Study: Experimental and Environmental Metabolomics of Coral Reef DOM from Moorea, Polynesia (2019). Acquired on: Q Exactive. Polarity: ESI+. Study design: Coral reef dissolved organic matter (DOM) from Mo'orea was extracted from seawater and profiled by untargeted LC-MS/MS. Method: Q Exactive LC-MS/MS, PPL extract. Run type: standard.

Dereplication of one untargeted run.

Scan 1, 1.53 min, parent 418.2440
401.218 <28> [C20H33O8+ loss of NH3]
329.160 <11>
255.159 <5> [C14H23O4+ loss of C6H13NO4]
201.112 <100> [C10H17O4+]
183.102 <24> [C10H15O3+]
147.065 <27> [C6H11O4+]
129.055 <52> [C6H9O3+]
111.044 <47> [C6H7O2+]
101.060 <20> [C5H9O2+]
83.049 <5> [C5H7O+]
Annotation: C20H32O8, [M+NH4]+: (AA-BD)2 cylic or an isomer (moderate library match). O=C1CCCCC(=O)OCCCCOC(=O)CCCCC(=O)OCCCCO1

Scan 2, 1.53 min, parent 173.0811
173.082 <100> [C8H13O4+ precursor]
155.071 <66> [C8H11O3+ loss of H2O]
129.055 <32> [C6H9O3+ loss of C2H4O]
113.060 <31> [C6H9O2+ loss of C2H4O2]
111.044 <79> [C6H7O2+ loss of C2H6O2]
101.060 <28> [C5H9O2+ loss of C3H4O2]
99.044 <30> [C5H7O2+ loss of C3H6O2]
97.029 <26> [C5H5O2+ loss of C3H8O2]
95.049 <18> [C6H7O+ loss of C2H6O3]
83.049 <30> [C5H7O+ loss of C3H6O3]
Annotation: Composition C8H13O4+; not identified further. May be an in-source fragment. (p = 0.99)

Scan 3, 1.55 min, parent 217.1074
217.107 <78> [C10H17O5+ precursor]
199.097 <10> [C10H15O4+ loss of H2O]
173.081 <88> [C8H13O4+ loss of C2H4O]
155.070 <100> [C8H11O3+ loss of C2H6O2]
129.055 <22> [C6H9O3+ loss of C4H8O2]
127.075 <5> [C7H11O2+ loss of C3H6O3]
111.044 <64> [C6H7O2+ loss of C4H10O3]
101.060 <14> [C5H9O2+ loss of C5H8O3]
89.060 <9> [C4H9O2+ loss of C6H8O3]
83.049 <18> [C5H7O+ loss of C5H10O4]
Annotation: Composition C10H17O5+; not identified further. (p = 0.99)

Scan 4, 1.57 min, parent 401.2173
366.124 <2>
329.161 <3>
255.159 <7> [C14H23O4+ loss of C6H10O4]
201.112 <100> [C10H17O4+]
183.102 <32> [C10H15O3+]
147.065 <42> [C6H11O4+]
129.055 <75> [C6H9O3+]
111.044 <74> [C6H7O2+]
101.060 <37> [C5H9O2+]
83.049 <10> [C5H7O+]
Annotation: Composition C20H33O8+; not identified further. Class: Carboxylic acids and derivatives. (p = 1.00)

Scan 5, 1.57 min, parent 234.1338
217.107 <100> [C10H17O5+ loss of NH3]
202.107 <5> [C9H16NO4+ loss of CH4O]
199.097 <8> [C10H15O4+ loss of H2O + NH3]
173.081 <47> [C8H13O4+ loss of C2H7NO]
155.070 <35> [C8H11O3+ loss of C2H9NO2]
129.055 <7> [C6H9O3+ loss of C4H11NO2]
111.044 <22> [C6H7O2+ loss of C4H13NO3]
101.060 <5> [C5H9O2+ loss of C5H11NO3]
89.060 <4>
83.049 <6> [C5H7O+ loss of C5H13NO4]
Annotation: Composition C10H20NO5+; not identified further. (p = 1.00)

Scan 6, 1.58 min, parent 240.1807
222.148 <13>
222.076 <12>
195.123 <100> [C8H19O5+ loss of C2H7N]
173.081 <12>
159.065 <20>
133.086 <28>
99.044 <59> [C5H7O2+ loss of C5H19NO3]
97.029 <13> [C5H5O2+ loss of C5H21NO3]
89.060 <48> [C4H9O2+ loss of C6H17NO3]
85.029 <11> [C4H5O2+ loss of C6H21NO3]
Annotation: Ion C10H26NO5+, likely [M+NH4]+ of C10H22O5; structure open. (p = 0.91)

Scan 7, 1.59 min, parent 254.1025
254.101 <11> [C12H16NO5+ precursor]
237.074 <5>
236.163 <6>
236.129 <6>
236.091 <4>
149.024 <100> [C8H5O3+ loss of C4H11NO2]
127.039 <9> [C6H7O3+ loss of C6H9NO2]
97.029 <4>
89.060 <32> [C4H9O2+ loss of C8H7NO3]
87.044 <5> [C4H7O2+ loss of C8H9NO3]
Annotation: Composition C12H16NO5+; not identified further. (p = 0.99).
Chance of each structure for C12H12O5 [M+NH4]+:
O=C1OCCOCCOC(=O)c2ccccc21 0.23
something else 0.77

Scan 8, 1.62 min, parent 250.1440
250.144 <100> [C14H20NO3+ precursor]
232.170 <3>
232.135 <4>
232.097 <4>
176.107 <6> [C11H14NO+ loss of C3H6O2]
161.081 <4>
143.071 <4> [C7H11O3+ loss of C7H9N]
126.055 <8> [C6H8NO2+ loss of C8H12O]
113.060 <3> [C6H9O2+ loss of C8H11NO]
111.044 <4> [C6H7O2+ loss of C8H13NO]
Annotation: Composition C14H20NO3+; not identified further. (p = 0.99)
